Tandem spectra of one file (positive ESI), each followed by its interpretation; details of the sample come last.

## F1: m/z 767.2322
s [33-100%]: [395.1108 [C20H20NaO7+]]
m [8-33%]: [396.1139, 578.1622, 578.6646]
w [0-8%]: [380.0873]
Best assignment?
Composition C40H40NaO14+; not identified further. Likely class: Flavonoids. Estimated probability 1.00. Eluted at 329 s.

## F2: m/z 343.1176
s [33-100%]: [313.0704 [C17H13O6+ (C2H6 lost)]]
m [8-33%]: [285.0757 [C16H13O5+ (C3H6O lost)], 314.0740, 328.0937, 330.0734, 343.1175 [precursor]]
w [0-8%]: [181.0124 [C8H5O5+ (C11H14O lost)], 284.0676, 312.0630]
Which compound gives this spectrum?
Level 3: C19H18O6 | [M+H]+ | 6-Demethoxytangeretin or isomer | COc1ccc(-c2cc(=O)c3c(OC)cc(OC)c(OC)c3o2)cc1. Belongs to Phenylpropanoids and polyketides > Flavonoids. Eluted at 332 s.

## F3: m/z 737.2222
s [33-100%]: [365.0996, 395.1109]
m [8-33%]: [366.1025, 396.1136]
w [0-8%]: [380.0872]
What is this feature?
No confident match or formula. Eluted at 332 s.

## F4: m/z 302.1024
s [33-100%]: [269.0684 [C15H11NO4+•], 272.0553 [C14H10NO5+ (C2H6 lost)], 302.1024 [precursor]]
m [8-33%]: [244.0612 [C13H10NO4+ (C3H6O lost)], 270.0724, 273.0585, 287.0799 [C15H13NO5+•]]
w [0-8%]: [241.0733, 258.0757 [C14H12NO4+ (C2H4O lost)], 268.0586]
What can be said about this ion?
Likely formula C16H15NO5 ([M+H]+, ion C16H16NO5+). Likely class: Quinolines and derivatives. Estimated probability 1.00. Eluted at 337 s.
Structure candidates for C16H15NO5 [M+H]+, most likely first: Citrusinine I, COc1cc(O)c2c(=O)c3cccc(O)c3n(C)c2c1OC 30%; 1,5-dihydroxy-2,3-dimethoxy-10-methyl-9-acridone, COc1cc2c(c(O)c1OC)c(=O)c1cccc(O)c1n2C 6%; something else 64%

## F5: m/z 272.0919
s [33-100%]: [257.0685 [C14H11NO4+•], 272.0917 [precursor]]
m [8-33%]: [214.0495 [C12H8NO3+ (C3H6O lost)], 229.0730 [C13H11NO3+•], 258.0706]
w [0-8%]: [201.0779, 228.0686, 244.0976 [C14H14NO3+ (CO lost)]]
Annotation?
Likely formula C15H13NO4 ([M+H]+, ion C15H14NO4+). Estimated probability 0.98. Eluted at 337 s.
Structure candidates for C15H13NO4 [M+H]+, most likely first: 6,8-dimethoxy-3-methyl-9H-carbazole-1,4-dione, COc1cc(OC)c2[nH]c3c(c2c1)C(=O)C(C)=CC3=O 10%; 5,7-dimethoxy-3-methyl-9H-carbazole-1,4-dione, COc1cc(OC)c2c3c([nH]c2c1)C(=O)C=C(C)C3=O 7%; 3,6-dimethoxy-2-methyl-9H-carbazole-1,4-dione, COC1=C(C)C(=O)c2[nH]c3ccc(OC)cc3c2C1=O 4%; 8-hydroxy-3,7-dimethoxy-4-methylindeno[1,2-b]pyridin-5-one, COc1cc2c(cc1O)-c1ncc(OC)c(C)c1C2=O 3%; something else 76%

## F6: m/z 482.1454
s [33-100%]: [272.0553 [C14H10NO5+]]
m [8-33%]: [244.0605 [C13H10NO4+], 273.0598, 464.1336 [C25H22NO8+ (H2O lost)], 482.1451 [precursor]]
w [0-8%]: [274.0681, 465.1405]
What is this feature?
Composition C25H24NO9+; not identified further. Likely class: Benzodioxanes. Estimated probability 0.98. Eluted at 342 s.

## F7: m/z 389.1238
s [33-100%]: [313.0712 [C17H13O6+ (C3H8O2 lost)], 331.0816 [C17H15O7+ (C3H6O lost)], 356.0897 [C19H16O7+•], 389.1237 [precursor]]
m [8-33%]: [328.0937 [C18H16O6+•], 332.0847, 341.0679, 355.0806 [C19H15O7+ (CH6O lost)], 357.0919, 359.0767 [C18H15O8+ (C2H6 lost)], 373.0932 [C19H17O8+ (CH4 lost)], 374.1011 [C19H18O8+•]]
w [0-8%]: [285.0750 [C16H13O5+ (C4H8O3 lost)], 314.0736, 327.0845, 329.0979, 360.0804, 375.1048]
Annotation?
Formula C20H20O8, ion [M+H]+. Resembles Artemetin (COc1ccc(-c2oc3cc(OC)c(OC)c(O)c3c(=O)c2OC)cc1OC) but not peak for peak; possibly an isomer. Belongs to Flavonoids. Eluted at 350 s.

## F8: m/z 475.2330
s [33-100%]: [415.2121 [C24H31O6+ (C2H4O2 lost)]]
m [8-33%]: [95.0487 [C6H7O+], 145.0998, 161.0599 [C10H9O2+], 171.1156, 185.1314, 213.1652, 227.1483, 231.1750 [C16H23O+], 278.1673 [C20H22O+•], 279.1711, 281.1894 [C20H25O+ (C6H10O7 lost)], 309.1852 [C21H25O2+ (C5H10O6 lost)], 337.1757, 353.1767, 355.1910 [C22H27O4+ (C4H8O4 lost)], 397.2020 [C24H29O5+ (C2H6O3 lost)], 416.2177]
Which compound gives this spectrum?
Composition C26H35O8+; not identified further. Estimated probability 0.95. Eluted at 353 s.

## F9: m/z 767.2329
s [33-100%]: [395.1110 [C20H20NaO7+]]
m [8-33%]: [365.0643, 380.0874 [C19H17NaO7+•], 396.1147]
What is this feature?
Composition C40H40NaO14+; not identified further. Likely class: Flavonoids. Estimated probability 1.00. Eluted at 363 s.

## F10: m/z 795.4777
s [33-100%]: [682.3946, 795.4768 [precursor]]
m [8-33%]: [342.1810 [C19H24N3O3+], 456.2265, 472.2546, 541.3140, 569.3083 [C29H41N6O6+], 570.3105, 654.4008, 683.3989, 767.4851 [C40H63N8O7+ (CO lost)], 768.4858]
w [0-8%]: [359.1687 [C13H23N6O6+], 399.2063 [C26H27N2O2+], 444.2634, 542.3171, 585.3424, 655.4008]
What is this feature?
Likely formula C41H62N8O8 ([M+H]+, ion C41H63N8O8+). Likely class: Carboxylic acids and derivatives. Estimated probability 1.00. Eluted at 365 s.
Structure candidates for C41H62N8O8 [M+H]+, most likely first: CC(C)CC1N=C(O)C(CC(C)C)N=C(O)C(CC(C)C)N=C(O)CN=C(O)CN=C(O)C(Cc2ccccc2)N=C(O)C2CCCN2C(=O)C2CCCN2C1=O 20%; CCC(C)C1N=C(O)C(CC(C)C)N=C(O)C(CC(C)C)N=C(O)CN=C(O)CN=C(O)C(Cc2ccccc2)N=C(O)C2CCCN2C(=O)C2CCCN2C1=O (in silico) 5%; CCC(C)C1N=C(O)C(CC(C)C)N=C(O)CN=C(O)CN=C(O)C(Cc2ccccc2)N=C(O)C2CCCN2C(=O)C2CCCN2C(=O)C(CC(C)C)N=C1O (in silico) 5%; CCC(C)C1N=C(O)CN=C(O)CN=C(O)C(Cc2ccccc2)N=C(O)C2CCCN2C(=O)C2CCCN2C(=O)C(CC(C)C)N=C(O)C(CC(C)C)N=C1O (in silico) 3%; something else 67%

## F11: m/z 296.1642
s [33-100%]: [131.0496 [C9H7O+ (C10H15NO lost)], 135.0806 [C9H11O+ (C10H11NO lost)]]
m [8-33%]: [103.0546 [C8H7+ (C11H15NO2 lost)], 105.0706 [C8H9+ (C11H13NO2 lost)], 136.0830]
w [0-8%]: [132.0540]
What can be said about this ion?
Composition C19H22NO2+; not identified further. Likely class: Cinnamic acids and derivatives. Estimated probability 1.00. Eluted at 366 s.

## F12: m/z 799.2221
s [33-100%]: [411.1058 [C20H20NaO8+]]
m [8-33%]: [389.1237 [C20H21O8+], 412.1089]
What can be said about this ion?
Composition C40H40NaO16+; not identified further. Likely class: Flavonoids. Estimated probability 0.98. Eluted at 378 s.

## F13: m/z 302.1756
s [33-100%]: [135.0440 [C8H7O2+ (C10H17NO lost)], 178.0499 [C9H8NO3+ (C9H16 lost)]]
m [8-33%]: [133.0285 [C8H5O2+ (C10H19NO lost)], 179.0533, 189.0920 [C12H13O2+ (C6H11NO lost)], 201.0910 [C13H13O2+ (C5H11NO lost)], 257.1541 [C17H21O2+ (CH3NO lost)]]
w [0-8%]: [107.0504, 134.0358, 147.0431, 151.0379, 161.0504, 173.0962 [C12H13O+ (C6H11NO2 lost)], 175.0750 [C11H11O2+ (C7H13NO lost)], 192.0664 [C10H10NO3+ (C8H14 lost)], 302.1762 [precursor]]
Which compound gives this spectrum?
Likely formula C18H23NO3 ([M+H]+, ion C18H24NO3+). Likely class: Prenol lipids. Estimated probability 0.97. Eluted at 402 s.

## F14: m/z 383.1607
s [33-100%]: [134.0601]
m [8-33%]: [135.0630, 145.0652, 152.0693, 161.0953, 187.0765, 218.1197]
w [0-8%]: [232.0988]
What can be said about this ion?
No annotation. Eluted at 419 s.

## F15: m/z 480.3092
s [33-100%]: [339.2896 [C21H39O3+ (C2H8NO4P lost)]]
m [8-33%]: [121.1015 [C9H13+], 313.2753 [C19H37O3+ (C4H10NO4P lost)], 340.2931]
w [0-8%]: [97.1017 [C7H13+], 107.0868, 109.1003 [C8H13+], 135.1195, 265.2546, 308.2962 [C20H38NO+ (C3H9O6P lost)]]
Which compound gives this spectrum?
lysophosphatidylethanolamine; LPE 18:1; C23H46NO7P; [M+H]+. Eluted at 423 s.

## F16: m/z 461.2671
s [33-100%]: [335.2592 [C21H35O3+ (C2H7O4P lost)]]
m [8-33%]: [98.9848 [H4O4P+], 121.1011 [C9H13+], 127.0166 [C2H8O4P+], 183.0417 [C5H12O5P+], 336.2634]
w [0-8%]: [81.0709 [C6H9+], 93.0699 [C7H9+], 95.0856 [C7H11+], 107.0870, 109.1002, 133.1019 [C10H13+], 135.1179 [C10H15+], 147.1154, 155.0113 [C3H8O5P+], 201.0519 [C5H14O6P+], 261.2253]
Best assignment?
Likely formula C23H41O7P ([M+H]+, ion C23H42O7P+). Likely class: Glycerophospholipids. Estimated probability 1.00. Eluted at 427 s.
Structure candidates for C23H41O7P [M+H]+, most likely first: CCC=CCC=CCC=CCCCCCCCC(=O)OCC(O)COP(=O)(O)OCC 44%; CCC=CCC=CCC=CCCCCCCCC(=O)OC(CO)COP(=O)(O)OCC (in silico) 4%; something else 52%

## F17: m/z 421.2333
s [33-100%]: [146.9812 [C2H5NaO4P+], 321.1447 [C12H27NaO6P+ (C6H12O lost)], 419.1819, 421.2334 [precursor]]
m [8-33%]: [203.0454 [C6H13NaO4P+], 221.0560 [C6H15NaO5P+], 322.1485]
w [0-8%]: [147.9866, 155.0129, 389.0871]
Best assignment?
Likely formula C18H39O7P ([M+Na]+, ion C18H39NaO7P+). Likely class: Organic phosphoric acids and derivatives. Estimated probability 0.95. Eluted at 440 s.
Structure candidates for C18H39O7P [M+Na]+, most likely first: Tri(butoxyethyl)phosphate, CCCCOCCOP(=O)(OCCOCCCC)OCCOCCCC 16%; something else 84%

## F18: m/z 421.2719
s [33-100%]: [155.0102 [C3H8O5P+]]
m [8-33%]: [98.9849 [H4O4P+], 183.0417 [C5H12O5P+]]
w [0-8%]: [133.0978]
What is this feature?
Composition C21H42O6P+; not identified further. This ion alone may not settle the call. Estimated probability 0.96. Eluted at 474 s.

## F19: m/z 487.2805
s [33-100%]: [148.9978 [C2H7NaO4P+], 339.2900 [C21H39O3+ (C2H6NaO4P lost)]]
m [8-33%]: [340.2947, 487.2784 [precursor]]
w [0-8%]: [135.1170 [C10H15+], 149.1321 [C11H17+], 153.1267 [C10H17O+], 167.0059, 379.2831]
Which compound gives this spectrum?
Likely formula C23H45O7P ([M+Na]+, ion C23H45NaO7P+). Likely class: Glycerophospholipids. Estimated probability 0.95. Eluted at 481 s.
Structure candidates for C23H45O7P [M+Na]+, most likely first: CCCCCCCCC=CCCCCCCCC(=O)OCC(O)COP(=O)(O)OCC 45%; CCCCCCCCC=CCCCCCCCC(=O)OCC(O)COP(=O)(OC)OC 25%; something else 30%

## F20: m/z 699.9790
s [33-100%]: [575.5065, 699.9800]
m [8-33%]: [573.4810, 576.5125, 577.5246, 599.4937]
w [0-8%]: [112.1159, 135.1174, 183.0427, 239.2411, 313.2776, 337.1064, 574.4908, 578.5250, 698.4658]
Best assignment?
Not annotated. Eluted at 574 s.

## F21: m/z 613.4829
s [33-100%]: [335.2585 [C21H35O3+], 613.4836 [precursor]]
m [8-33%]: [109.1014 [C8H13+], 121.1011 [C9H13+], 135.1175 [C10H15+], 147.1174 [C11H15+], 259.2065 [C18H27O+], 261.2214 [C18H29O+], 336.2617, 337.2751 [C21H37O3+], 595.4734 [C39H63O4+ (H2O lost)]]
w [0-8%]: [95.0865 [C7H11+], 133.1010 [C10H13+], 149.1323 [C11H17+], 163.1481 [C12H19+], 333.2430 [C21H33O3+], 521.4373 [C36H57O2+ (C3H8O3 lost)], 596.4756]
What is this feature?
Likely formula C39H64O5 ([M+H]+, ion C39H65O5+). Likely class: Glycerolipids. Estimated probability 0.94. Eluted at 576 s.

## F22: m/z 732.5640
s [33-100%]: [280.2641 [C18H34NO+], 552.5009 [C34H66NO4+ (C6H12O6 lost)], 553.5026, 570.5095 [C34H68NO5+ (C6H10O5 lost)]]
m [8-33%]: [262.2534 [C18H32N+], 272.2589 [C16H34NO2+], 298.2747 [C18H36NO2+], 534.4905 [C34H64NO3+ (C6H14O7 lost)], 571.5144, 595.4749, 729.0009]
w [0-8%]: [245.2281, 263.2404, 281.2665, 299.2770, 535.4949, 554.5042, 729.5022]
Best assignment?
Likely formula C40H77NO10 ([M+H]+, ion C40H78NO10+). Likely class: Sphingolipids. Estimated probability 0.99. Eluted at 583 s.

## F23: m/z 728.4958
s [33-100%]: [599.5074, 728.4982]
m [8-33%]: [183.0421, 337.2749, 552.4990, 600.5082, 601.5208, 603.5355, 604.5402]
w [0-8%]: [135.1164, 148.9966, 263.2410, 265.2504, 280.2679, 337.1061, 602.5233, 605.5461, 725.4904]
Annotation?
No confident match or formula. Eluted at 585 s.

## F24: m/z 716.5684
s [33-100%]: [262.2530 [C18H32N+], 536.5042 [C34H66NO3+ (C6H12O6 lost)], 537.5096, 554.5175]
m [8-33%]: [256.2653, 263.2464, 280.2622, 298.2754 [C18H36NO2+], 299.2776, 316.2858 [C18H38NO3+], 518.4969, 519.4946 [C38H63+ (C2H15NO9 lost)], 538.5225, 555.5169, 575.5032 [C37H67O4+ (C3H11NO5 lost)], 576.5124 [C37H68O4+•]]
w [0-8%]: [281.2630, 317.2961]
What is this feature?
Likely formula C40H77NO9 ([M+H]+, ion C40H78NO9+). Likely class: Fatty Acyls. Estimated probability 0.98. Eluted at 593 s.

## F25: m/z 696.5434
s [33-100%]: [262.2535 [C18H32N+]]
m [8-33%]: [250.2522 [C17H32N+], 263.2564, 280.2645 [C18H34NO+], 516.4772 [C34H62NO2+ (C6H12O6 lost)], 518.4915 [C34H64NO2+ (C6H10O6 lost)], 696.5408 [precursor]]
w [0-8%]: [233.2269 [C17H29+], 272.2578 [C16H34NO2+], 504.4788 [C33H62NO2+ (C7H12O6 lost)], 517.4817, 534.4876 [C34H64NO3+ (C6H10O5 lost)], 573.4944, 575.5042 [C37H67O4+ (C3H7NO4 lost)]]
Which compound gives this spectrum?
Likely formula C40H73NO8 ([M+H]+, ion C40H74NO8+). Likely class: Sphingolipids. Estimated probability 0.98. Eluted at 598 s.

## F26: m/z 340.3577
s [33-100%]: [340.3582 [precursor]]
m [8-33%]: [88.0765 [C4H10NO+]]
w [0-8%]: [313.0697, 338.1113, 338.3434]
Best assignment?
Composition C22H46NO+; not identified further. Estimated probability 0.99. Eluted at 600 s.
Structure candidates for C22H45NO [M+H]+, most likely first: Docosanamide, CCCCCCCCCCCCCCCCCCCCCC(N)=O 11%; 4-octadecylmorpholine, CCCCCCCCCCCCCCCCCCN1CCOCC1 3%; something else 86%

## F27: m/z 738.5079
s [33-100%]: [597.4893 [C39H65O4+ (C2H8NO4P lost)], 598.4935]
m [8-33%]: [599.4962]
w [0-8%]: [261.2250, 263.2388, 306.2790 [C20H36NO+], 335.2592 [C21H35O3+], 337.2770, 736.5334]
Identity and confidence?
PE 36:5, C41H72NO8P, [M+H]+; phosphatidylethanolamine by its class-specific fragments. Eluted at 607 s.

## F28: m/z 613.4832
s [33-100%]: [335.2583 [C21H35O3+], 613.4839 [precursor]]
m [8-33%]: [135.1159, 147.1162 [C11H15+], 259.2057 [C18H27O+], 261.2210 [C18H29O+], 333.2427 [C21H33O3+], 337.2746 [C21H37O3+], 595.4709 [C39H63O4+ (H2O lost)]]
w [0-8%]: [95.0851 [C7H11+], 109.1025, 121.1014 [C9H13+], 133.1015 [C10H13+], 149.1331 [C11H17+], 173.1333 [C13H17+], 336.2633, 521.4364 [C36H57O2+ (C3H8O3 lost)], 596.4756]
Which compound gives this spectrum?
Composition C39H65O5+; not identified further. Likely class: Glycerolipids. Estimated probability 1.00. Eluted at 609 s.

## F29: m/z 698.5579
s [33-100%]: [262.2531 [C18H32N+]]
m [8-33%]: [263.2565, 280.2640 [C18H34NO+], 518.4940 [C34H64NO2+ (C6H12O6 lost)], 680.5471 [C40H74NO7+ (H2O lost)]]
w [0-8%]: [250.2532 [C17H32N+], 500.4831 [C34H62NO+ (C6H14O7 lost)], 519.4973]
Best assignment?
Likely formula C40H75NO8 ([M+H]+, ion C40H76NO8+). Likely class: Sphingolipids. Estimated probability 0.99. Eluted at 612 s.

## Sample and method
Source given for the study: food metagenome
Instrument: maXis
Preparation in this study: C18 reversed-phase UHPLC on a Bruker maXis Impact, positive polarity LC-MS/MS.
Setting: food
Material: shishito pepper
Method: maXis Impact C18 RP-UHPLC positive mode
Project: GFOP CMI workshop test data
Repository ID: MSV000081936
